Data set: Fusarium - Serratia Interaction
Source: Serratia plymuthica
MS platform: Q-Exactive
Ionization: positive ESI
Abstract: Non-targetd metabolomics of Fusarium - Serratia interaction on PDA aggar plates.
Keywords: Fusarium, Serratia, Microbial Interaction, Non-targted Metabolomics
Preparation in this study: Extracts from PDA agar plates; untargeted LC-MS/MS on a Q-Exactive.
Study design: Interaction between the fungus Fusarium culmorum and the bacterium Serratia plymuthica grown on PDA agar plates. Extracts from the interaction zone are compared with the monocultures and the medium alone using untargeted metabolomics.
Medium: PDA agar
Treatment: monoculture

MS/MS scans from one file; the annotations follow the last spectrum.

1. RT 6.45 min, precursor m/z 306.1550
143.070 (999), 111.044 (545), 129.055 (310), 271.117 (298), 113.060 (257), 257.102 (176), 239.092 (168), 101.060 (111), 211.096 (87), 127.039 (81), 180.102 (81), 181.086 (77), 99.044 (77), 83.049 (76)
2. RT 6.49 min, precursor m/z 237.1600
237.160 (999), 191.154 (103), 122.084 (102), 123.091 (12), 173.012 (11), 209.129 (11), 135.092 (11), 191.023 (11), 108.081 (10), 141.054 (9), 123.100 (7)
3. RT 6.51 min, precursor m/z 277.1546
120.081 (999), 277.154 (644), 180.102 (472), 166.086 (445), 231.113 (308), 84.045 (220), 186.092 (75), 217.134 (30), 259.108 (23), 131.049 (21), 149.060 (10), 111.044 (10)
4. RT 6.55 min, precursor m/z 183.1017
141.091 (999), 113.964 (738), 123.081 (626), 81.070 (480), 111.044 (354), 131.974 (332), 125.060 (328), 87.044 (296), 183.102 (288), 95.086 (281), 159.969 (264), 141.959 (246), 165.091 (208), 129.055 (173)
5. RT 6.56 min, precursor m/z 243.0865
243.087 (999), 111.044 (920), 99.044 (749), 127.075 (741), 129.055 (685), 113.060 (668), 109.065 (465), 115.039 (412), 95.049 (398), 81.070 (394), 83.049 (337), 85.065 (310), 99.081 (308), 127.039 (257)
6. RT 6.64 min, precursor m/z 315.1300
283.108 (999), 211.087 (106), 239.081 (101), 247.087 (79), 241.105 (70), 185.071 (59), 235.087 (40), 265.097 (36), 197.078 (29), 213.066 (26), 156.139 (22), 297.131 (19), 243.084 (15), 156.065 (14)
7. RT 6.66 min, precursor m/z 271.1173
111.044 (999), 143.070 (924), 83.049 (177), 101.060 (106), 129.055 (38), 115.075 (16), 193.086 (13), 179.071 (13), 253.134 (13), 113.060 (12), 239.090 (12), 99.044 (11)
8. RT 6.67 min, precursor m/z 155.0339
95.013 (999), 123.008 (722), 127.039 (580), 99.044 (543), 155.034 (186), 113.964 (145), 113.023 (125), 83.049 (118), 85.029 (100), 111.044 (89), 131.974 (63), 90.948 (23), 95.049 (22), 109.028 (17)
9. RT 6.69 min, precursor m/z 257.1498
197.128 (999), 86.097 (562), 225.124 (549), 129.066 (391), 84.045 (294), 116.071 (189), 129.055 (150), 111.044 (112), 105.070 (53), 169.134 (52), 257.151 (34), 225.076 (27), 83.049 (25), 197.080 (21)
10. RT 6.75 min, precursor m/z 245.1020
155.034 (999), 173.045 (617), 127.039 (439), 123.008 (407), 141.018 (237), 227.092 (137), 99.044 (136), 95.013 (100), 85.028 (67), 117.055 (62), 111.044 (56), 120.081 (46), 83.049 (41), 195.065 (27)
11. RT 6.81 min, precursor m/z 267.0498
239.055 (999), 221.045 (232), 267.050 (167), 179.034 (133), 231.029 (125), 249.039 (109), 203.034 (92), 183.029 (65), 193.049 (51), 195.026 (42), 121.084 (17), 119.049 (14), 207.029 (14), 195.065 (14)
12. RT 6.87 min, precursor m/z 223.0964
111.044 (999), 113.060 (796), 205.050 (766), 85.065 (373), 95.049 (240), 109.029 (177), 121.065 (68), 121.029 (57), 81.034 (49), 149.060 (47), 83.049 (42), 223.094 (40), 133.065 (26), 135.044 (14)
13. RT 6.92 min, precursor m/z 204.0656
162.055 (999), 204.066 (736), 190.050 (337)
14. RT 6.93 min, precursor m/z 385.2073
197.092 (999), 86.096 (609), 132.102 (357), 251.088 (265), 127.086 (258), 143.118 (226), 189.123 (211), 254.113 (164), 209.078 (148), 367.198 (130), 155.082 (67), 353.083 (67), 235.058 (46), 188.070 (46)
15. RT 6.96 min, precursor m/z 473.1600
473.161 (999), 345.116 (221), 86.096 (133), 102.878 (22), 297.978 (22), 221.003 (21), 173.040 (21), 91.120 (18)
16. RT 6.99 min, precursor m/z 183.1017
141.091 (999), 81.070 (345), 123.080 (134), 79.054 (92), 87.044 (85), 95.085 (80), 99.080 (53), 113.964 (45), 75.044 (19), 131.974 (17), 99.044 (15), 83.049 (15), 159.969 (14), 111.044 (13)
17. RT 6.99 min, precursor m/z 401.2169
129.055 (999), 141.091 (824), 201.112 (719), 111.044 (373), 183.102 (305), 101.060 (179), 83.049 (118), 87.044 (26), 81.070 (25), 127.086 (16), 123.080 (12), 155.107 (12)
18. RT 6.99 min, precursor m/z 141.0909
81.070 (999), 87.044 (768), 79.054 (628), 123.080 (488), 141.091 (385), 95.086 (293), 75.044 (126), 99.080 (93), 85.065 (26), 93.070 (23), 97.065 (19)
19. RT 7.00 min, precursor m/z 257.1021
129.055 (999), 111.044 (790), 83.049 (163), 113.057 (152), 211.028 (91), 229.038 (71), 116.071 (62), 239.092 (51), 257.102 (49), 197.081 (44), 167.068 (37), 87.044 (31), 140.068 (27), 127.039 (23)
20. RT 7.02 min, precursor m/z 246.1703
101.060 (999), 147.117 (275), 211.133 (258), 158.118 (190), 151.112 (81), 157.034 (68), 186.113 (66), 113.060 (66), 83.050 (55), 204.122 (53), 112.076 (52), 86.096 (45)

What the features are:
1 (306.1550): Likely formula C13H20O7 ([M+NH4]+, ion C13H24NO7+).
Annotated peaks: 271.117 C13H19O6+ (H2O + NH3 lost) | 257.102 C12H17O6+ (CH7NO lost) | 239.092 C12H15O5+ (CH9NO2 lost) | 211.096 C11H15O4+ (C2H9NO3 lost) | 181.086 C10H13O3+ | 180.102 C10H14NO2+ | 143.070 C7H11O3+ | 129.055 C6H9O3+ | 127.039 C6H7O3+ | 113.060 C6H9O2+ | 111.044 C6H7O2+ | 101.060 C5H9O2+ | 99.044 C5H7O2+ | 83.049 C5H7O+
2 (237.1600): Likely formula C13H20N2O2 ([M+H]+, ion C13H21N2O2+). Likely class: Carboxylic acids and derivatives.
Annotated peaks: 237.160 precursor | 209.129 C11H17N2O2+ (C2H4 lost) | 191.154 C12H19N2+ (CH2O2 lost) | 135.092 C8H11N2+ | 123.091 C7H11N2+ | 122.084 C7H10N2+• | 108.081 C7H10N+
3 (277.1546): Best ion formula, uncertain: C15H21N2O3+. Likely class: Carboxylic acids and derivatives. (p = 0.80).
Annotated peaks: 277.154 precursor | 231.113 C13H15N2O2+ (C2H6O lost) | 186.092 C12H12NO+ (C3H9NO2 lost) | 180.102 C10H14NO2+ (C5H7NO lost) | 166.086 C9H12NO2+ | 120.081 C8H10N+ | 84.045 C4H6NO+
4 (183.1017): The ion is C10H15O3+. (p = 0.98).
Annotated peaks: 183.102 precursor | 165.091 C10H13O2+ (H2O lost) | 141.091 C8H13O2+ (C2H2O lost) | 129.055 C6H9O3+ (C4H6 lost) | 125.060 C7H9O2+ (C3H6O lost) | 123.081 C8H11O+ (C2H4O2 lost) | 111.044 C6H7O2+ (C4H8O lost) | 95.086 C7H11+ (C3H4O3 lost) | 87.044 C4H7O2+ (C6H8O lost) | 81.070 C6H9+
5 (243.0865): The ion is C11H15O6+.
Annotated peaks: 243.087 precursor | 129.055 C6H9O3+ | 127.075 C7H11O2+ | 127.039 C6H7O3+ | 115.039 C5H7O3+ | 113.060 C6H9O2+ | 111.044 C6H7O2+ | 109.065 C7H9O+ | 99.081 C6H11O+ | 99.044 C5H7O2+ | 95.049 C6H7O+ | 85.065 C5H9O+ | 83.049 C5H7O+ | 81.070 C6H9+
6 (315.1300): Not annotated.
7 (271.1173): Best ion formula, uncertain: C13H19O6+. (p = 0.68).
Annotated peaks: 143.070 C7H11O3+ | 111.044 C6H7O2+ | 101.060 C5H9O2+ | 83.049 C5H7O+
8 (155.0339): The ion is C7H7O4+.
Annotated peaks: 155.034 precursor | 127.039 C6H7O3+ (CO lost) | 113.023 C5H5O3+ (C2H2O lost) | 111.044 C6H7O2+ (CO2 lost) | 99.044 C5H7O2+ (C2O2 lost) | 95.013 C5H3O2+ (C2H4O2 lost) | 85.029 C4H5O2+ (C3H2O2 lost) | 83.049 C5H7O+ (C2O3 lost)
9 (257.1498): Likely formula C12H20N2O4 ([M+H]+, ion C12H21N2O4+). Likely class: Carboxylic acids and derivatives. (p = 0.97).
Annotated peaks: 257.151 precursor | 225.124 C11H17N2O3+ (CH4O lost) | 197.128 C10H17N2O2+ (C2H4O2 lost) | 169.134 C9H17N2O+ (C3H4O3 lost) | 129.066 C5H9N2O2+ | 129.055 C6H9O3+ | 116.071 C5H10NO2+ | 111.044 C6H7O2+ | 105.070 C8H9+ | 86.097 C5H12N+ | 84.045 C4H6NO+
10 (245.1020): Likely formula C11H16O6 ([M+H]+, ion C11H17O6+). (p = 0.84).
Annotated peaks: 227.092 C11H15O5+ (H2O lost) | 173.045 C7H9O5+ (C4H8O lost) | 155.034 C7H7O4+ (C4H10O2 lost) | 141.018 C6H5O4+ | 127.039 C6H7O3+ | 117.055 C5H9O3+ | 111.044 C6H7O2+ | 99.044 C5H7O2+ | 95.013 C5H3O2+ | 85.028 C4H5O2+ | 83.049 C5H7O+
11 (267.0498): Likely formula C12H10O7 ([M+H]+, ion C12H11O7+). (p = 0.95).
Structure candidates for C12H10O7 [M+H]+, most likely first: Echinochrome A, CCc1c(O)c(O)c2c(c1O)C(=O)C(O)=C(O)C2=O 0.48 | none of these 0.52
Annotated peaks: 267.050 precursor | 249.039 C12H9O6+ (H2O lost) | 239.055 C11H11O6+ (CO lost) | 231.029 C12H7O5+ (2 H2O lost) | 221.045 C11H9O5+ (CH2O2 lost) | 203.034 C11H7O4+ (CH2O2 + H2O lost) | 193.049 C10H9O4+ (C2H2O3 lost) | 183.029 C8H7O5+ (C4H4O2 lost) | 179.034 C9H7O4+ (C3H4O3 lost)
12 (223.0964): The ion is C12H15O4+.
Annotated peaks: 223.094 precursor | 149.060 C9H9O2+ (C3H6O2 lost) | 121.065 C8H9O+ | 121.029 C7H5O2+ | 113.060 C6H9O2+ | 111.044 C6H7O2+ | 109.029 C6H5O2+ | 95.049 C6H7O+ | 85.065 C5H9O+ | 83.049 C5H7O+ | 81.034 C5H5O+
13 (204.0656): Likely formula C11H9NO3 ([M+H]+, ion C11H10NO3+). Likely class: Quinolines and derivatives.
Structure candidates for C11H9NO3 [M+H]+, most likely first: methyl 4-oxo-1H-quinoline-2-carboxylate, COC(=O)c1cc(=O)c2ccccc2[nH]1 0.25 | none of these 0.75
Annotated peaks: 204.066 precursor | 190.050 C10H8NO3+ (CH2 lost) | 162.055 C9H8NO2+ (C2H2O lost)
14 (385.2073): Likely formula C17H28N4O6 ([M+H]+, ion C17H29N4O6+).
Annotated peaks: 367.198 C17H27N4O5+ (H2O lost) | 254.113 C11H16N3O4+ | 197.092 C9H13N2O3+ | 189.123 C8H17N2O3+ | 188.070 C11H10NO2+ | 155.082 C7H11N2O2+ | 143.118 C7H15N2O+ | 132.102 C6H14NO2+ | 127.086 C6H11N2O+ | 86.096 C5H12N+
15 (473.1600): No annotation.
16 (183.1017): The ion is C10H15O3+. (p = 1.00) Co-elutes with 17, which gives this ion as a fragment: possibly formed in the source.
Annotated peaks: 141.091 C8H13O2+ (C2H2O lost) | 123.080 C8H11O+ (C2H4O2 lost) | 99.080 C6H11O+ (C4H4O2 lost) | 95.085 C7H11+ (C3H4O3 lost) | 87.044 C4H7O2+ (C6H8O lost) | 81.070 C6H9+ | 79.054 C6H7+
17 (401.2169): The ion is C20H33O8+. Likely class: Carboxylic acids and derivatives.
Annotated peaks: 201.112 C10H17O4+ | 183.102 C10H15O3+ | 141.091 C8H13O2+ | 129.055 C6H9O3+ | 111.044 C6H7O2+ | 101.060 C5H9O2+ | 83.049 C5H7O+
18 (141.0909): The ion is C8H13O2+.
Annotated peaks: 141.091 precursor | 123.080 C8H11O+ (H2O lost) | 99.080 C6H11O+ (C2H2O lost) | 95.086 C7H11+ (CH2O2 lost) | 87.044 C4H7O2+ (C4H6 lost) | 81.070 C6H9+ (C2H4O2 lost) | 79.054 C6H7+ (C2H6O2 lost) | 75.044 C3H7O2+ (C5H6 lost)
19 (257.1021): The ion is C12H17O6+. (p = 0.99).
Annotated peaks: 257.102 precursor | 239.092 C12H15O5+ (H2O lost) | 197.081 C10H13O4+ (C2H4O2 lost) | 129.055 C6H9O3+ | 111.044 C6H7O2+ | 83.049 C5H7O+
20 (246.1703): The ion is C12H24NO4+.
Annotated peaks: 211.133 C12H19O3+ (H2O + NH3 lost) | 204.122 C9H18NO4+ (C3H6 lost) | 186.113 C9H16NO3+ (C3H8O lost) | 158.118 C8H16NO2+ (C4H8O2 lost) | 151.112 C10H15O+ (C2H9NO3 lost) | 147.117 C11H15+ (CH9NO4 lost) | 113.060 C6H9O2+ | 101.060 C5H9O2+ | 83.050 C5H7O+
